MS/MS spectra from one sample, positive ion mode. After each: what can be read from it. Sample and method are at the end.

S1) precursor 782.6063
1. 184.0734[6] = C5H15NO4P+
2. 363.2900[3]
3. 391.3207[100] = C25H43O3+
4. 392.2925[25] = C20H43NO4P+
5. 419.3523[12] = C27H47O3+
6. 599.5004[4]
7. 641.5856[7] = C43H77O3+
8. 723.4937[9]
Result: The ion is C45H85NO7P+. Class: Glycerophospholipids. Retention 512 s. Collision energy 23.

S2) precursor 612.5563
1. 174.9391[8]
2. 221.0840[18]
3. 239.0955[13]
4. 241.0936[10]
5. 281.0512[10]
6. 299.0619[15]
7. 301.0589[17]
8. 313.2733[60] = C19H37O3+
9. 339.2882[51] = C21H39O3+
10. 355.0700[69]
11. 356.0707[50]
12. 357.0674[100]
13. 358.0676[23]
14. 417.0338[21]
15. 420.9936[9]
16. 533.3840[7]
17. 577.5190[52] = C37H69O4+ (H2O + NH3 lost)
Result: Lipid: DG 16:0_18:1 (C37H70O5, [M+NH4]+). Retention 513 s. Collision energy 23.

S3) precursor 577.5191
1. 67.0542[1] = C5H7+
2. 69.0698[1] = C5H9+
3. 71.0855[1] = C5H11+
4. 81.0698[2] = C6H9+
5. 83.0855[2] = C6H11+
6. 85.1011[1] = C6H13+
7. 95.0855[2] = C7H11+
8. 97.1012[2] = C7H13+
9. 109.1011[2] = C8H13+
10. 111.1167[1] = C8H15+
11. 121.1011[1] = C9H13+
12. 123.1167[1] = C9H15+
13. 135.1164[1] = C10H15+
14. 151.1478[1] = C11H19+
15. 239.2368[3] = C16H31O+
16. 247.2414[1] = C18H31+
17. 265.2525[4] = C18H33O+
18. 577.5186[100] = precursor
Result: The ion is C37H69O4+. Class: Glycerolipids. Retention 514 s. Collision energy 23.

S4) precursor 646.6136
1. 250.2527[5] = C17H32N+
2. 262.2528[100] = C18H32N+
3. 264.2687[6] = C18H34N+
4. 280.2629[13] = C18H34NO+
5. 283.2627[4] = C18H35O2+
6. 598.5936[5] = C41H76NO+ (CH4O2 lost)
7. 610.5922[9] = C42H76NO+ (2 H2O lost)
8. 628.6021[59] = C42H78NO2+ (H2O lost)
9. 646.6047[8]
Result: C42H80NO3+; most likely C42H79NO3 as [M+H]+. No structure assigned. Class: Fatty Acyls. Retention 515 s. Collision energy 23.

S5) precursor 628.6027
1. 250.2529[7] = C17H32N+
2. 262.2528[100] = C18H32N+
3. 264.2686[8] = C18H34N+
4. 280.2635[14] = C18H34NO+
5. 598.5920[5] = C41H76NO+ (CH2O lost)
6. 610.5917[13] = C42H76NO+ (H2O lost)
7. 628.6024[45] = precursor
Result: The ion is C42H78NO2+. Retention 515 s. Collision energy 23.

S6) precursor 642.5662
1. 102.1276[55]
2. 103.8641[9]
3. 147.0707[8]
4. 151.0005[8]
5. 191.1072[9] = C12H15O2+
6. 202.0889[14]
7. 325.1804[9]
8. 346.7995[10]
9. 369.3015[14]
10. 397.3313[36] = C24H45O4+
11. 425.3628[51] = C26H49O4+
12. 453.3938[100] = C28H53O4+
13. 481.4247[74] = C30H57O4+
14. 512.7708[9]
15. 624.6224[13]
Result: The ion is C38H76NO6+. Class: Glycerolipids. Retention 516 s. Collision energy 23.

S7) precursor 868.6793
1. 184.0732[100] = C5H15NO4P+
2. 207.9982[4]
3. 868.6787[25] = precursor
Result: [M+H]+ of PC 42:3, C50H94NO8P (rule-based lipid annotation). Sum composition; the individual chains are not resolved. Retention 519 s. Collision energy 23.

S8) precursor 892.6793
1. 184.0733[100] = C5H15NO4P+
2. 834.6786[16]
3. 892.6870[34] = precursor
Result: PC 44:5, C52H94NO8P, [M+H]+; phosphatidylcholine by its class-specific fragments. Retention 519 s. Collision energy 23.

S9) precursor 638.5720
1. 79.8709[7]
2. 92.9989[8]
3. 202.0657[15]
4. 259.1593[7]
5. 339.2896[100] = C21H39O3+
6. 477.0790[8]
7. 492.3931[9]
8. 603.5337[64] = C39H71O4+ (H2O + NH3 lost)
Result: diacylglycerol; DG 18:1_18:1; C39H72O5; [M+NH4]+. Retention 519 s. Collision energy 23.

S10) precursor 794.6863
1. 252.2684[5] = C17H34N+
2. 264.2683[100] = C18H34N+
3. 282.2790[5] = C18H36NO+
4. 602.6227[6] = C41H80NO+
5. 614.6227[35] = C42H80NO+
6. 616.6384[12] = C42H82NO+
7. 632.6334[18] = C42H82NO2+
8. 794.6862[90] = precursor
Result: C48H92NO7+; most likely C48H93NO8 as [M+H-H2O]+. No structure assigned. Class: Sphingolipids. Retention 520 s. Collision energy 23.

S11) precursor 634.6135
1. 125.9925[4]
2. 188.9902[5]
3. 250.2529[37] = C17H32N+
4. 252.2680[8] = C17H34N+
5. 253.2708[5]
6. 264.2685[100] = C18H34N+
7. 265.2718[42]
8. 266.2751[14]
9. 268.2632[7] = C17H34NO+
10. 282.2790[13] = C18H36NO+
11. 283.2829[6]
12. 586.5854[5]
13. 598.5923[15] = C41H76NO+ (2 H2O lost)
14. 616.6002[46]
Result: [M+H]+ of Cer 41:2;O2, C41H79NO3 (rule-based lipid annotation). Retention 522 s. Collision energy 23.

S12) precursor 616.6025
1. 238.2528[5] = C16H32N+
2. 250.2528[58] = C17H32N+
3. 252.2684[8] = C17H34N+
4. 264.2685[100] = C18H34N+
5. 268.2635[9] = C17H34NO+
6. 282.2789[14] = C18H36NO+
7. 586.5920[8] = C40H76NO+ (CH2O lost)
8. 598.5917[21] = C41H76NO+ (H2O lost)
9. 616.6019[69] = precursor
Result: The ion is C41H78NO2+. Class: Sphingolipids. Retention 522 s. Collision energy 23.

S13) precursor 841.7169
1. 184.0732[100] = C5H15NO4P+
2. 823.6871[8]
3. 841.7197[3] = precursor
Result: [M+H]+ of SM 44:2;O2, C49H97N2O6P. Retention 522 s. Collision energy 23.

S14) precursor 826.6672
1. 184.0733[100] = C5H15NO4P+
2. 685.6119[9] = C45H81O4+
3. 826.6700[22] = precursor
Result: Level 3: PC O-40:3 | C48H92NO7P | [M+H]+. Retention 526 s. Collision energy 23.

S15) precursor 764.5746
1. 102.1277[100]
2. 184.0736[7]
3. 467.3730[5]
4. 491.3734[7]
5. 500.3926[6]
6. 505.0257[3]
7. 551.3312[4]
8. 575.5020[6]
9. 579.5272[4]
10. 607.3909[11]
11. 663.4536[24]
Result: No confident match or formula. Retention 526 s. Collision energy 23.

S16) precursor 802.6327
1. 184.0733[79] = C5H15NO4P+
2. 661.6123[100] = C43H81O4+
3. 662.6180[6]
Result: The ion is C45H89NO8P+. Class: Glycerophospholipids. Retention 528 s. Collision energy 23.

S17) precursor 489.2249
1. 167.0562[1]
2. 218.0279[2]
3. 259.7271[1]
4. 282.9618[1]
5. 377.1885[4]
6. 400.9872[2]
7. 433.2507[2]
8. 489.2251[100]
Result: Unknown. Retention 530 s. Collision energy 23.

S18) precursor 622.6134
1. 202.0656[4]
2. 252.2685[5] = C17H34N+
3. 264.2686[100] = C18H34N+
4. 282.2784[14] = C18H36NO+
5. 340.3589[4]
6. 389.4189[3]
7. 574.5931[4] = C39H76NO+ (CH4O2 lost)
8. 586.5928[13] = C40H76NO+ (2 H2O lost)
9. 604.6021[60] = C40H78NO2+ (H2O lost)
10. 604.6590[5]
Result: Lipid: Cer 18:1;O2/22:0 (C40H79NO3, [M+H]+). Retention 531 s. Collision energy 23.

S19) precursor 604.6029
1. 252.2686[7] = C17H34N+
2. 264.2685[100] = C18H34N+
3. 282.2791[15] = C18H36NO+
4. 574.5919[5] = C39H76NO+ (CH2O lost)
5. 586.5919[11] = C40H76NO+ (H2O lost)
6. 604.6022[42] = precursor
Result: The ion is C40H78NO2+. Class: Sphingolipids. Retention 531 s. Collision energy 23.

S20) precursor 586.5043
1. 236.2372[3]
2. 264.2685[100] = C18H34N+
3. 397.3310[13] = C24H45O4+
4. 425.3629[13] = C26H49O4+
Result: The ion is C34H68NO6+. Retention 532 s. Collision energy 23.

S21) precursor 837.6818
1. 654.6150[27] = C42H81NNaO2+
2. 778.6080[100] = C44H86NNaO6P+ (C3H9N lost)
3. 779.6123[5]
4. 837.6827[87] = precursor
Result: C47H95N2NaO6P+; most likely C47H95N2O6P as [M+Na]+. No structure assigned. Class: Sphingolipids. Retention 533 s. Collision energy 23.

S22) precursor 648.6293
1. 236.2369[4]
2. 252.2683[5] = C17H34N+
3. 264.2685[100] = C18H34N+
4. 282.2788[9] = C18H36NO+
5. 600.6084[4]
6. 612.6070[11] = C42H78NO+ (2 H2O lost)
7. 630.6176[41] = C42H80NO2+ (H2O lost)
Result: Level 3: Cer 18:1;O2/24:1 | C42H81NO3 | [M+H]+. Retention 534 s. Collision energy 23.

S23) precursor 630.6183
1. 252.2684[7] = C17H34N+
2. 264.2682[100] = C18H34N+
3. 282.2788[14] = C18H36NO+
4. 600.6071[5] = C41H78NO+ (CH2O lost)
5. 612.6070[13] = C42H78NO+ (H2O lost)
6. 630.6172[43] = precursor
Result: The ion is C42H80NO2+. Class: Sphingolipids. Retention 534 s. Collision energy 23.

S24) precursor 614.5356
1. 89.0598[7]
2. 102.1278[10]
3. 111.0459[7]
4. 230.0872[5]
5. 254.1664[6]
6. 264.2685[58] = C18H34N+
7. 265.2720[82]
8. 266.2755[24]
9. 313.2750[7]
10. 339.7964[5]
11. 341.3056[10] = C21H41O3+
12. 369.2989[11] = C22H41O4+
13. 396.2374[5]
14. 397.3313[48] = C24H45O4+
15. 425.3623[100] = C26H49O4+
16. 453.3932[67] = C28H53O4+
17. 579.5359[14]
Result: The ion is C36H72NO6+. Class: Glycerolipids. Retention 534 s. Collision energy 23.

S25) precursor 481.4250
1. 57.0699[3] = C4H9+
2. 71.0855[2] = C5H11+
3. 81.0699[5] = C6H9+
4. 83.0856[1] = C6H11+
5. 85.1012[1] = C6H13+
6. 95.0855[3] = C7H11+
7. 97.1012[1] = C7H13+
8. 99.0804[2] = C6H11O+
9. 109.1012[2] = C8H13+
10. 111.1169[1] = C8H15+
11. 123.1167[1] = C9H15+
12. 127.1115[2] = C8H15O+
13. 137.1324[1] = C10H17+
14. 155.1432[3] = C10H19O+
15. 183.1744[2] = C12H23O+
16. 211.2059[2] = C14H27O+
17. 239.2371[1] = C16H31O+
18. 481.4249[100] = precursor
Result: The ion is C30H57O4+. Class: Glycerolipids. Retention 535 s. Collision energy 23.

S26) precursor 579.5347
1. 69.0698[1] = C5H9+
2. 71.0855[2] = C5H11+
3. 81.0699[2] = C6H9+
4. 83.0855[2] = C6H11+
5. 85.1012[2] = C6H13+
6. 95.0855[2] = C7H11+
7. 97.1012[2] = C7H13+
8. 109.1011[2] = C8H13+
9. 111.1166[1] = C8H15+
10. 123.1167[1] = C9H15+
11. 125.1323[1] = C9H17+
12. 137.1326[1] = C10H17+
13. 239.2369[3] = C16H31O+
14. 249.2574[1] = C18H33+
15. 267.2682[2] = C18H35O+
16. 579.5341[100] = precursor
Result: The ion is C37H71O4+. Class: Glycerolipids. Retention 536 s. Collision energy 23.

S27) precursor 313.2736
1. 57.0699[3] = C4H9+
2. 71.0854[3] = C5H11+
3. 72.8845[2]
4. 104.0498[2]
5. 109.1013[3] = C8H13+
6. 130.1549[2]
7. 249.1184[1]
8. 257.2475[4] = C16H33O2+ (C3H4O lost)
9. 264.8074[2]
10. 313.2738[100] = precursor
Result: The ion is C19H37O3+. May be an in-source fragment. Retention 540 s. Collision energy 23.

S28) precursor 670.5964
1. 102.1278[73]
2. 425.3624[51] = C26H49O4+
3. 453.3945[91] = C28H53O4+
4. 481.4242[100] = C30H57O4+
5. 509.4565[50] = C32H61O4+
Result: The ion is C40H80NO6+. Class: Glycerolipids. Retention 541 s. Collision energy 23.

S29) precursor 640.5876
1. 105.9527[17]
2. 120.1166[15]
3. 138.8558[14]
4. 160.9302[13]
5. 339.2898[65] = C21H39O3+
6. 341.3049[72] = C21H41O3+
7. 473.0617[14]
8. 481.9250[14]
9. 605.5492[100] = C39H73O4+ (H2O + NH3 lost)
Result: Head-group and chain ions give diacylglycerol: DG 18:0_18:1, C39H74O5, [M+NH4]+. Retention 541 s. Collision energy 23.

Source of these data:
Organism: Homo sapiens
Instrument: Thermo Orbitrap Exploris 240
Preparation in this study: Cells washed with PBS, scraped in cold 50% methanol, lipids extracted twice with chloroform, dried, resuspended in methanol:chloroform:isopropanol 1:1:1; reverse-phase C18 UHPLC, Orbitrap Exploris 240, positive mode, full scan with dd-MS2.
Treatment: HCMV infection (TB40/E-GFP)
Strain: HFF-hTERT fibroblasts
Material: cultured fibroblast cells
Time: 48 hours post infection
Run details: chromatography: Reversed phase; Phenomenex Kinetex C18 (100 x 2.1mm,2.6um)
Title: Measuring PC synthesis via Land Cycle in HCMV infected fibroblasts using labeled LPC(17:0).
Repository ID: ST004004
